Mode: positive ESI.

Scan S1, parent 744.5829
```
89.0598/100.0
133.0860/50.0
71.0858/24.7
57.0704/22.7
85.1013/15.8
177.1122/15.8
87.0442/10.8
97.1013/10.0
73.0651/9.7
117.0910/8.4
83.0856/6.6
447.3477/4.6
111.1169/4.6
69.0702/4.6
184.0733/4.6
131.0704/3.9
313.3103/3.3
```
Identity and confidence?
C38H82NO12+; most likely C38H78O12 as [M+NH4]+. No structure assigned. Eluted at 5.9 min.
Assigned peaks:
57.0704 C4H9+
69.0702 C5H9+
71.0858 C5H11+
73.0651 C4H9O+
83.0856 C6H11+
85.1013 C6H13+
87.0442 C4H7O2+
89.0598 C4H9O2+
97.1013 C7H13+
111.1169 C8H15+
117.0910 C6H13O2+
177.1122 C8H17O4+
Possible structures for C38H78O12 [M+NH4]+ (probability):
CCCCCCCCCCCCCCCCOCCOCCOCCOCCOCCOCCOCCOCCOCCOCCOCCO 44%
other 56%

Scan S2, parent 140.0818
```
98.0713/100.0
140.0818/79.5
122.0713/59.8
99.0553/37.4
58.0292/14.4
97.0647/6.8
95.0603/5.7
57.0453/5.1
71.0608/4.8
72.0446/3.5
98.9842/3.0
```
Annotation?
Composition C6H10N3O+; not identified further. Likely class: Organonitrogen compounds. Eluted at 6.0 min.
Assigned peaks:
57.0453 C2H5N2+ (loss of C4H5NO)
58.0292 C2H4NO+ (loss of C4H6N2)
71.0608 C3H7N2+ (loss of C3H3NO)
95.0603 C5H7N2+ (loss of CH3NO)
98.0713 C4H8N3+ (loss of C2H2O)
99.0553 C4H7N2O+ (loss of C2H3N)
122.0713 C6H8N3+ (loss of H2O)
140.0818 C6H10N3O+ (precursor)

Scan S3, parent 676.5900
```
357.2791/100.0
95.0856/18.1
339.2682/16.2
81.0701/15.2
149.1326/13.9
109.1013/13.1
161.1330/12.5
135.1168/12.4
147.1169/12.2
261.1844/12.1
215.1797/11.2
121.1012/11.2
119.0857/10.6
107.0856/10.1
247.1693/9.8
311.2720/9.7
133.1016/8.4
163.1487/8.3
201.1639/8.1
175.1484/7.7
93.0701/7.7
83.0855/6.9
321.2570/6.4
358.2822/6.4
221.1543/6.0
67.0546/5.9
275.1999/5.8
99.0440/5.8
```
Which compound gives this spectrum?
C42H78NO5+; most likely C42H74O5 as [M+NH4]+. No structure assigned. Likely class: Steroids and steroid derivatives. Eluted at 6.0 min.
Assigned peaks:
67.0546 C5H7+
81.0701 C6H9+
83.0855 C6H11+
93.0701 C7H9+
95.0856 C7H11+
99.0440 C5H7O2+
107.0856 C8H11+
109.1013 C8H13+
119.0857 C9H11+
147.1169 C11H15+
149.1326 C11H17+
161.1330 C12H17+
163.1487 C12H19+
175.1484 C13H19+
201.1639 C15H21+
215.1797 C16H23+
221.1543 C14H21O2+
247.1693 C16H23O2+
261.1844 C17H25O2+
275.1999 C18H27O2+
311.2720 C23H35+
321.2570 C24H33+
339.2682 C24H35O+
357.2791 C24H37O2+
Possible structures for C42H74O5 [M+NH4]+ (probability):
CCCCCCCCCCCCCCCCCC(=O)OC1CCC2(C)C(C1)CC(O)C1C2CCC2(C)C(C(C)CCC(=O)O)CCC12 (in silico) 7%
CCCCCCCCCCCCCCCCCC(=O)OC1CCC2(C)C(CCC3C2CC(O)C2(C)C(C(C)CCC(=O)O)CCC32)C1 4%
CCCCCCCCCCCCCCCC(=O)OC1CCC2(C)C(CCC3C2CC(O)C2(C)C(C(C)CCC(=O)OCC)CCC32)C1 (in silico) 3%
other 86%

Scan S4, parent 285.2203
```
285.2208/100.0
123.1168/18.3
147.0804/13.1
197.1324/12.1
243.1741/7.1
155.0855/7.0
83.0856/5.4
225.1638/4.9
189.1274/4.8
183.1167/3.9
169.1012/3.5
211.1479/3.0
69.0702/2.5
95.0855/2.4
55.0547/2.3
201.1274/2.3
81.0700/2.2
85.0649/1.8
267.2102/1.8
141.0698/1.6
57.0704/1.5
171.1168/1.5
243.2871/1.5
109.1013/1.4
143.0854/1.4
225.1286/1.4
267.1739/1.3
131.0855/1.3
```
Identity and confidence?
C20H29O+; most likely C20H28O as [M+H]+. No structure assigned. Likely class: Prenol lipids. Eluted at 5.7 min.
Assigned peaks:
55.0547 C4H7+
57.0704 C4H9+
69.0702 C5H9+
81.0700 C6H9+
83.0856 C6H11+
85.0649 C5H9O+
95.0855 C7H11+
109.1013 C8H13+
123.1168 C9H15+
131.0855 C10H11+
141.0698 C11H9+
143.0854 C11H11+
147.0804 C10H11O+
155.0855 C12H11+
169.1012 C13H13+
171.1168 C13H15+
183.1167 C14H15+
189.1274 C13H17O+ (loss of C7H12)
197.1324 C15H17+ (loss of C5H12O)
201.1274 C14H17O+ (loss of C6H12)
211.1479 C16H19+ (loss of C4H10O)
225.1638 C17H21+ (loss of C3H8O)
243.1741 C17H23O+ (loss of C3H6)
267.2102 C20H27+ (loss of H2O)
285.2208 C20H29O+ (precursor)
Possible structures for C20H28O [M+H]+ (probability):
7-Dehydroabietanone, CC(C)c1ccc2c(c1)C(=O)CC1C(C)(C)CCCC21C 49%
other 51%

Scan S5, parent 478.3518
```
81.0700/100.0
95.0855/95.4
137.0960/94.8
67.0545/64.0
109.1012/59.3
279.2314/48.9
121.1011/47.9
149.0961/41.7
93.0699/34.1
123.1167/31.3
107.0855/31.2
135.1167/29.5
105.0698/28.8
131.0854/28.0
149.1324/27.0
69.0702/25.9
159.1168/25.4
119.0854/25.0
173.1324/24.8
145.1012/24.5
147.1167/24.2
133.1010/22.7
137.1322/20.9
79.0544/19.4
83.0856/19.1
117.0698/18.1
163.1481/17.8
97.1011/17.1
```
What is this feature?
Composition C28H48NO5+; not identified further. Eluted at 5.7 min.
Assigned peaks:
67.0545 C5H7+
69.0702 C5H9+
79.0544 C6H7+
81.0700 C6H9+
83.0856 C6H11+
93.0699 C7H9+
95.0855 C7H11+
97.1011 C7H13+
105.0698 C8H9+
107.0855 C8H11+
109.1012 C8H13+
117.0698 C9H9+
119.0854 C9H11+
123.1167 C9H15+
131.0854 C10H11+
137.0960 C9H13O+
137.1322 C10H17+
145.1012 C11H13+
147.1167 C11H15+
149.0961 C10H13O+
149.1324 C11H17+
159.1168 C12H15+
163.1481 C12H19+
173.1324 C13H17+
279.2314 C18H31O2+

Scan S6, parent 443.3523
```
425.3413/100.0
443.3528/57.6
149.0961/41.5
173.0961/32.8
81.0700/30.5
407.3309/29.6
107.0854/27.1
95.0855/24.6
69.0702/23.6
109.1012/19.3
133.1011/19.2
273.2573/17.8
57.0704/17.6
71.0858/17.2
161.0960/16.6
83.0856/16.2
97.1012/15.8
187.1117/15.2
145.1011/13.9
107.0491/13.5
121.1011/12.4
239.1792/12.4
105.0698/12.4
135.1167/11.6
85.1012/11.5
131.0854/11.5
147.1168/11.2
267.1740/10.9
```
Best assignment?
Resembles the [M+H-H2O]+ spectrum of cholestan-6-oxo-3,5-diol (LMST01010126) (CC(C)CCCC(C)C1CCC2C3CC(=O)C4(O)CC(O)CCC4(C)C3CCC12C, m/z 401.3414); the precursor differs by +C2H2O. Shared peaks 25, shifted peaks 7. That gives C29H47O3+. The scaffold is a hypothesis. Eluted at 5.7 min.
Assigned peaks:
57.0704 C4H9+
69.0702 C5H9+
71.0858 C5H11+
81.0700 C6H9+
83.0856 C6H11+
95.0855 C7H11+
97.1012 C7H13+
105.0698 C8H9+
107.0854 C8H11+
109.1012 C8H13+
131.0854 C10H11+
145.1011 C11H13+
147.1168 C11H15+
149.0961 C10H13O+
161.0960 C11H13O+
173.0961 C12H13O+
187.1117 C13H15O+
407.3309 C29H43O+ (loss of 2 H2O)
425.3413 C29H45O2+ (loss of H2O)
443.3528 C29H47O3+ (precursor)

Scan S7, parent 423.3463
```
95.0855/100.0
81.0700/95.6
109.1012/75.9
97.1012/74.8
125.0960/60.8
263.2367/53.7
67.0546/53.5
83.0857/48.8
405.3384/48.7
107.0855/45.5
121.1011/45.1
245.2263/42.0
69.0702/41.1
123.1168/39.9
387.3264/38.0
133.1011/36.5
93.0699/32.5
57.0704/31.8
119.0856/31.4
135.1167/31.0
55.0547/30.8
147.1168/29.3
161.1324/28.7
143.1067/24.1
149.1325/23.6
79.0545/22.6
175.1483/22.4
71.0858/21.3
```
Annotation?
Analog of FA 20:3;O2; mass difference +84.0939, +C6H12. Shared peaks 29, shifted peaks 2. Formula C26H46O4, [M+H]+. The scaffold is a hypothesis. Eluted at 5.6 min.
Assigned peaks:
55.0547 C4H7+
57.0704 C4H9+
67.0546 C5H7+
69.0702 C5H9+
71.0858 C5H11+
79.0545 C6H7+
81.0700 C6H9+
83.0857 C6H11+
93.0699 C7H9+
95.0855 C7H11+
97.1012 C7H13+
107.0855 C8H11+
109.1012 C8H13+
119.0856 C9H11+
123.1168 C9H15+
147.1168 C11H15+
149.1325 C11H17+
175.1483 C13H19+
387.3264 C26H43O2+ (loss of 2 H2O)

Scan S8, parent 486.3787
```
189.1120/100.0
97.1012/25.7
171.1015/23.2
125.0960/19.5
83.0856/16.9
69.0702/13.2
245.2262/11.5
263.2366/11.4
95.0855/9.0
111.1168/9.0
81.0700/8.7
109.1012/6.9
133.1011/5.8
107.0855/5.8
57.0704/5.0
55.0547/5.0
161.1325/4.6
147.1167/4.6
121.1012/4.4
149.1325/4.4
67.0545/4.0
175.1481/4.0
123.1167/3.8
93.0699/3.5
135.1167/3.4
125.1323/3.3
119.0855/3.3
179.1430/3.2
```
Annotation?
C27H52NO6+; most likely C27H48O6 as [M+NH4]+. No structure assigned. Eluted at 5.6 min.
Assigned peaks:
55.0547 C4H7+
57.0704 C4H9+
67.0545 C5H7+
69.0702 C5H9+
81.0700 C6H9+
83.0856 C6H11+
95.0855 C7H11+
97.1012 C7H13+
107.0855 C8H11+
109.1012 C8H13+
111.1168 C8H15+
125.0960 C8H13O+
147.1167 C11H15+
149.1325 C11H17+
161.1325 C12H17+
171.1015 C9H15O3+
189.1120 C9H17O4+
245.2262 C18H29+
263.2366 C18H31O+

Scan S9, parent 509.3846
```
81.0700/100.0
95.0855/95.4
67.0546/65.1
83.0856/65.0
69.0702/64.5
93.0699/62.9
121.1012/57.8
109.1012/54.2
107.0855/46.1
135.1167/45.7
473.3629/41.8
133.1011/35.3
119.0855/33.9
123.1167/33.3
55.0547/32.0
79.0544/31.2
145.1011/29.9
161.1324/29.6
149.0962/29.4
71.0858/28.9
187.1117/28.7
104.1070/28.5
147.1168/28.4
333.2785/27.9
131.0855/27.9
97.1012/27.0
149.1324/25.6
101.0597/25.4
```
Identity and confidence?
C30H53O6+; most likely C30H52O6 as [M+H]+. No structure assigned. Eluted at 5.6 min.
Assigned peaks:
55.0547 C4H7+
67.0546 C5H7+
69.0702 C5H9+
71.0858 C5H11+
79.0544 C6H7+
81.0700 C6H9+
83.0856 C6H11+
93.0699 C7H9+
95.0855 C7H11+
97.1012 C7H13+
101.0597 C5H9O2+
107.0855 C8H11+
109.1012 C8H13+
119.0855 C9H11+
123.1167 C9H15+
131.0855 C10H11+
145.1011 C11H13+
147.1168 C11H15+
149.0962 C10H13O+
149.1324 C11H17+
161.1324 C12H17+
187.1117 C13H15O+
333.2785 C22H37O2+
473.3629 C30H49O4+ (loss of 2 H2O)

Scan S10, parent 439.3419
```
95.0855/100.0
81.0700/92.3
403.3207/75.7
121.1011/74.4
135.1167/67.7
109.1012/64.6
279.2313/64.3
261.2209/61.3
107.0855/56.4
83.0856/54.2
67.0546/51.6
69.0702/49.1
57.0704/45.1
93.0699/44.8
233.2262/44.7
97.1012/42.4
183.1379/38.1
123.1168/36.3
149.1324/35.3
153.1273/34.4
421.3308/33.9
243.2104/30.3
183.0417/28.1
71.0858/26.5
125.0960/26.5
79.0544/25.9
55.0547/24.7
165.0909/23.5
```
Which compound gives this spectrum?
Ion C26H47O5+; neutral C26H46O5, RDBE 4; structure open. Eluted at 5.7 min.
Assigned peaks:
55.0547 C4H7+
57.0704 C4H9+
67.0546 C5H7+
69.0702 C5H9+
71.0858 C5H11+
79.0544 C6H7+
81.0700 C6H9+
83.0856 C6H11+
93.0699 C7H9+
95.0855 C7H11+
97.1012 C7H13+
107.0855 C8H11+
109.1012 C8H13+
123.1168 C9H15+
125.0960 C8H13O+
149.1324 C11H17+
153.1273 C10H17O+
165.0909 C10H13O2+
183.1379 C11H19O2+
233.2262 C17H29+
261.2209 C18H29O+
279.2313 C18H31O2+
403.3207 C26H43O3+ (loss of 2 H2O)
421.3308 C26H45O4+ (loss of H2O)

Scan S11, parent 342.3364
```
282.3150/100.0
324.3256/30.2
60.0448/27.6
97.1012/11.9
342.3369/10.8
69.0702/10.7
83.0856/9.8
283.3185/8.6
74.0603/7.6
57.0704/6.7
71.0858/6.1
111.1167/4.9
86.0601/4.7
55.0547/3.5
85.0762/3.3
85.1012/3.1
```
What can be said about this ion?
C21H44NO2+; most likely C21H43NO2 as [M+H]+. No structure assigned. Eluted at 5.8 min.
Assigned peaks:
57.0704 C4H9+
60.0448 C2H6NO+
69.0702 C5H9+
71.0858 C5H11+
74.0603 C3H8NO+
83.0856 C6H11+
86.0601 C4H8NO+
97.1012 C7H13+
111.1167 C8H15+
282.3150 C19H40N+ (loss of C2H4O2)
324.3256 C21H42NO+ (loss of H2O)
342.3369 C21H44NO2+ (precursor)

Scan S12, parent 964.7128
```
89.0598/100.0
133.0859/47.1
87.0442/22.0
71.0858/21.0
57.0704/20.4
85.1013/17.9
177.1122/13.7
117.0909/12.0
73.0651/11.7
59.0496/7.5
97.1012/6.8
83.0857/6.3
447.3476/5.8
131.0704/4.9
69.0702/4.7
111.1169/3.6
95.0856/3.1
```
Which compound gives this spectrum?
C48H102NO17+; most likely C48H98O17 as [M+NH4]+. No structure assigned. Eluted at 5.9 min.
Assigned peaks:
57.0704 C4H9+
59.0496 C3H7O+
69.0702 C5H9+
71.0858 C5H11+
73.0651 C4H9O+
83.0857 C6H11+
85.1013 C6H13+
87.0442 C4H7O2+
89.0598 C4H9O2+
97.1012 C7H13+
117.0909 C6H13O2+
131.0704 C6H11O3+
177.1122 C8H17O4+
447.3476 C28H47O4+
Possible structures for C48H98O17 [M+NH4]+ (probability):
CCCCCCCCCCCCCCCCOCCOCCOCCOCCOCCOCCOCCOCCOCCOCCOCCOCCOCCOCCOCCOCCO 30%
other 70%

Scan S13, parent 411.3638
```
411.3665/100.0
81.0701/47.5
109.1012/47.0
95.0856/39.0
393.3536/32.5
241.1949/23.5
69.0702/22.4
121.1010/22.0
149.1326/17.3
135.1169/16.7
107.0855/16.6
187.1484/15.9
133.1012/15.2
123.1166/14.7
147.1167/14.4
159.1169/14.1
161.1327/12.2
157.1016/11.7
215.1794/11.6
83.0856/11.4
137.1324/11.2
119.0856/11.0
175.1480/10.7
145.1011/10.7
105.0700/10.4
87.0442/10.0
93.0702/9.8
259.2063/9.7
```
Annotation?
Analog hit: 22R-hydroxycholesterol (LMST01010086) | CC(C)CCC(O)C(C)C1CCC2C3CC=C4CC(O)CCC4(C)C3CCC12C | [M+H-H2O]+ | delta +26.0157 | +C2H2. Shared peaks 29, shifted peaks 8. Ion formula C29H47O+. Reads as C2H2 more (two carbons and a double bond). The link is tentative. Eluted at 5.9 min.
Assigned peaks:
69.0702 C5H9+
81.0701 C6H9+
83.0856 C6H11+
93.0702 C7H9+
95.0856 C7H11+
105.0700 C8H9+
107.0855 C8H11+
109.1012 C8H13+
119.0856 C9H11+
123.1166 C9H15+
137.1324 C10H17+
145.1011 C11H13+
147.1167 C11H15+
149.1326 C11H17+
157.1016 C12H13+
159.1169 C12H15+
161.1327 C12H17+
175.1480 C13H19+
187.1484 C14H19+
215.1794 C16H23+
241.1949 C18H25+
393.3536 C29H45+ (loss of H2O)
411.3665 C29H47O+ (precursor)

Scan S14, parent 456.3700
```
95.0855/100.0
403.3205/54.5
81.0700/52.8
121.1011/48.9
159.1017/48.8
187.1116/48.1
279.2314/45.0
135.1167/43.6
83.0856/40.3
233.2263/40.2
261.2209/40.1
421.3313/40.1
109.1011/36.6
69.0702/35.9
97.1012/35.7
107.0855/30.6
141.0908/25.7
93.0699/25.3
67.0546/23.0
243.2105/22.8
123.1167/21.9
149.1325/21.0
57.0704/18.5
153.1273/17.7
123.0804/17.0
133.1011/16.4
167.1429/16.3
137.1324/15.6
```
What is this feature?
C26H50NO5+; most likely C26H46O5 as [M+NH4]+. No structure assigned. Eluted at 5.7 min.
Assigned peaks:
57.0704 C4H9+
67.0546 C5H7+
69.0702 C5H9+
81.0700 C6H9+
83.0856 C6H11+
93.0699 C7H9+
95.0855 C7H11+
97.1012 C7H13+
107.0855 C8H11+
109.1011 C8H13+
123.0804 C8H11O+
123.1167 C9H15+
137.1324 C10H17+
141.0908 C8H13O2+
149.1325 C11H17+
153.1273 C10H17O+
159.1017 C8H15O3+
167.1429 C11H19O+
187.1116 C13H15O+
233.2263 C17H29+
243.2105 C18H27+
279.2314 C18H31O2+
403.3205 C26H43O3+ (loss of 2 H2O + NH3)
421.3313 C26H45O4+ (loss of H2O + NH3)

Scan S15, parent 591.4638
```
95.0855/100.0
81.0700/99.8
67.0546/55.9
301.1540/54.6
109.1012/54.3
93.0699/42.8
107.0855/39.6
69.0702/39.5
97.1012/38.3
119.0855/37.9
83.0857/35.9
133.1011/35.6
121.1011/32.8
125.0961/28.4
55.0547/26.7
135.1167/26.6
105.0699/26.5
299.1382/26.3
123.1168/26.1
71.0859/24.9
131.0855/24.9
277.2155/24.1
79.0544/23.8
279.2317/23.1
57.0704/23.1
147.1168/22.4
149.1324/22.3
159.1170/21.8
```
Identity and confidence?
C36H63O6+; most likely C36H62O6 as [M+H]+. No structure assigned. Eluted at 5.8 min.
Assigned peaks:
55.0547 C4H7+
57.0704 C4H9+
67.0546 C5H7+
69.0702 C5H9+
71.0859 C5H11+
79.0544 C6H7+
81.0700 C6H9+
83.0857 C6H11+
93.0699 C7H9+
95.0855 C7H11+
97.1012 C7H13+
105.0699 C8H9+
107.0855 C8H11+
109.1012 C8H13+
119.0855 C9H11+
123.1168 C9H15+
125.0961 C8H13O+
131.0855 C10H11+
147.1168 C11H15+
149.1324 C11H17+
159.1170 C12H15+
277.2155 C18H29O2+
279.2317 C18H31O2+
Possible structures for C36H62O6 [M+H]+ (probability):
CCCCCC1OC1CC=CCCCCCCC(C(=O)O)C(CCCCCCC=CCC1OC1CCCCC)C(=O)O 16%
other 84%

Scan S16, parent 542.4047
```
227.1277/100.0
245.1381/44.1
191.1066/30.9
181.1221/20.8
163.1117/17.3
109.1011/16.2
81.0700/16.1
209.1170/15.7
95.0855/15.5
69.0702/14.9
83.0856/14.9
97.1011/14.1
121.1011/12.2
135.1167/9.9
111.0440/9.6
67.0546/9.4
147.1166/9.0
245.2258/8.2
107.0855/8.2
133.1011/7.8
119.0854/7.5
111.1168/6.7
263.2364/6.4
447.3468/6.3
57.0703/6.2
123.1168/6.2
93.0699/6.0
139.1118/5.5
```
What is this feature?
C30H56NO7+; most likely C30H52O7 as [M+NH4]+. No structure assigned. Eluted at 5.6 min.
Assigned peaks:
57.0703 C4H9+
67.0546 C5H7+
69.0702 C5H9+
81.0700 C6H9+
83.0856 C6H11+
93.0699 C7H9+
95.0855 C7H11+
97.1011 C7H13+
107.0855 C8H11+
109.1011 C8H13+
111.0440 C6H7O2+
111.1168 C8H15+
119.0854 C9H11+
123.1168 C9H15+
139.1118 C9H15O+
147.1166 C11H15+
163.1117 C11H15O+
181.1221 C11H17O2+
191.1066 C12H15O2+
209.1170 C12H17O3+
227.1277 C12H19O4+
245.1381 C12H21O5+
245.2258 C18H29+
263.2364 C18H31O+
447.3468 C28H47O4+ (loss of C2H9NO3)

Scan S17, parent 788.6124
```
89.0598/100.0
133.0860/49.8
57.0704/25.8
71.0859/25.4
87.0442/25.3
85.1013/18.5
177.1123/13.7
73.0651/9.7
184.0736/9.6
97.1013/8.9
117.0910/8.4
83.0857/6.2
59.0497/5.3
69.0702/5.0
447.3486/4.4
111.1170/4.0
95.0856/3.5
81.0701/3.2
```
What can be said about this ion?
C40H86NO13+; most likely C40H82O13 as [M+NH4]+. No structure assigned. Likely class: Organooxygen compounds. Eluted at 5.9 min.
Assigned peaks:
57.0704 C4H9+
59.0497 C3H7O+
69.0702 C5H9+
71.0859 C5H11+
73.0651 C4H9O+
83.0857 C6H11+
85.1013 C6H13+
87.0442 C4H7O2+
89.0598 C4H9O2+
97.1013 C7H13+
111.1170 C8H15+
117.0910 C6H13O2+
177.1123 C8H17O4+
Possible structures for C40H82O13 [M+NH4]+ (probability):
CCCCCCCCCCCCCCCCOCCOCCOCCOCCOCCOCCOCCOCCOCCOCCOCCOCCO 30%
other 70%

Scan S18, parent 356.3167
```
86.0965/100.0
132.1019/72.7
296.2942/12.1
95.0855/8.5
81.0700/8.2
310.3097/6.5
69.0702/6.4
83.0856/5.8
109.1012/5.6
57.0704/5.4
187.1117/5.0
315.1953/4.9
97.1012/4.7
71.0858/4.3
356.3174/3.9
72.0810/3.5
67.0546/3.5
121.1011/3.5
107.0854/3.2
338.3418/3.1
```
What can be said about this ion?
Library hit: CCCCCCCCCCCCCCC(=O)NC(CC(C)C)C(=O)O; C21H41NO3; [M+H]+. Branching and double-bond position are not determined by this spectrum. Eluted at 5.6 min.
Assigned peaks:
57.0704 C4H9+
67.0546 C5H7+
69.0702 C5H9+
71.0858 C5H11+
72.0810 C4H10N+
81.0700 C6H9+
83.0856 C6H11+
86.0965 C5H12N+
95.0855 C7H11+
97.1012 C7H13+
107.0854 C8H11+
109.1012 C8H13+
132.1019 C6H14NO2+
296.2942 C19H38NO+ (loss of C2H4O2)
310.3097 C20H40NO+ (loss of CH2O2)
356.3174 C21H42NO3+ (precursor)

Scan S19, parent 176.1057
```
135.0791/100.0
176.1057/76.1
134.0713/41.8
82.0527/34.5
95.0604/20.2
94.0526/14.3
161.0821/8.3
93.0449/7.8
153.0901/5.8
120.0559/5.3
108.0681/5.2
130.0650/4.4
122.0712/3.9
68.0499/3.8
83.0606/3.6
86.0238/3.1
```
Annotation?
Unknown. Eluted at 6.1 min.

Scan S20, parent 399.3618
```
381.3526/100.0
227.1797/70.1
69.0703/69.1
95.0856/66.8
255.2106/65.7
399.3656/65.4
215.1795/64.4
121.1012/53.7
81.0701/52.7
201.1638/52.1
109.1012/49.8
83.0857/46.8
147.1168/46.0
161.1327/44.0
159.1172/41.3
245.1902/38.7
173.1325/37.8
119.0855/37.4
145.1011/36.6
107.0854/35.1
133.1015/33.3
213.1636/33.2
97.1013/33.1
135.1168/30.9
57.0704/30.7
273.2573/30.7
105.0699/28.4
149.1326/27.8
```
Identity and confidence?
No annotation. Eluted at 6.0 min.

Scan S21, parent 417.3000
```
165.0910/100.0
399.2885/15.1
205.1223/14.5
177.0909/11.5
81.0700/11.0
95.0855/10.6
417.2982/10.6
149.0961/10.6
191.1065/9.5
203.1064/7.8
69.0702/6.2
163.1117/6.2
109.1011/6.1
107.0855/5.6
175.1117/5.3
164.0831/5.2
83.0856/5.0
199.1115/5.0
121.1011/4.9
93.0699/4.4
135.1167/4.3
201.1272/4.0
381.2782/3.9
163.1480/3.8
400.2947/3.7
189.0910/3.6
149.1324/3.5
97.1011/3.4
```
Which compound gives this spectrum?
Composition C26H41O4+; not identified further. Likely class: Prenol lipids. Eluted at 5.6 min.
Assigned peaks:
69.0702 C5H9+
81.0700 C6H9+
83.0856 C6H11+
93.0699 C7H9+
95.0855 C7H11+
107.0855 C8H11+
109.1011 C8H13+
149.0961 C10H13O+
163.1117 C11H15O+
165.0910 C10H13O2+
175.1117 C12H15O+
177.0909 C11H13O2+
191.1065 C12H15O2+
199.1115 C14H15O+
203.1064 C13H15O2+
205.1223 C13H17O2+
399.2885 C26H39O3+ (loss of H2O)
417.2982 C26H41O4+ (precursor)

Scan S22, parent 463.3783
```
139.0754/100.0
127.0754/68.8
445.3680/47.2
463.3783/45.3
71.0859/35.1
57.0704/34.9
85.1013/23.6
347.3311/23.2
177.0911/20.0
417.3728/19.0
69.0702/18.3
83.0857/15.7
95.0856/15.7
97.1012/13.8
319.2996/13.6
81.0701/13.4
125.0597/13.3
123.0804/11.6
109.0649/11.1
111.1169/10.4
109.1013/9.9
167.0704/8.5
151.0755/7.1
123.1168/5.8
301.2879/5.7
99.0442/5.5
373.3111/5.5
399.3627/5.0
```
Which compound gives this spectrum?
Composition C29H51O4+; not identified further. Eluted at 6.1 min.
Assigned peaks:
57.0704 C4H9+
69.0702 C5H9+
71.0859 C5H11+
81.0701 C6H9+
83.0857 C6H11+
85.1013 C6H13+
95.0856 C7H11+
97.1012 C7H13+
99.0442 C5H7O2+
109.0649 C7H9O+
109.1013 C8H13+
111.1169 C8H15+
123.0804 C8H11O+
123.1168 C9H15+
125.0597 C7H9O2+
127.0754 C7H11O2+
139.0754 C8H11O2+
151.0755 C9H11O2+
167.0704 C9H11O3+
177.0911 C11H13O2+
301.2879 C22H37+
319.2996 C22H39O+
347.3311 C24H43O+
373.3111 C25H41O2+ (loss of C4H10O2)
399.3627 C28H47O+ (loss of CH2O2 + H2O)
417.3728 C28H49O2+ (loss of CH2O2)
445.3680 C29H49O3+ (loss of H2O)
463.3783 C29H51O4+ (precursor)

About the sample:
Organism: Homo sapiens
Acquired on: Q Exactive
Material: feces
Method: C18 positive ESI, Q Exactive
Clinical group: healthy
Extract: ethanol-water (9:1)
Study: Amerindians UrbanizationGradient
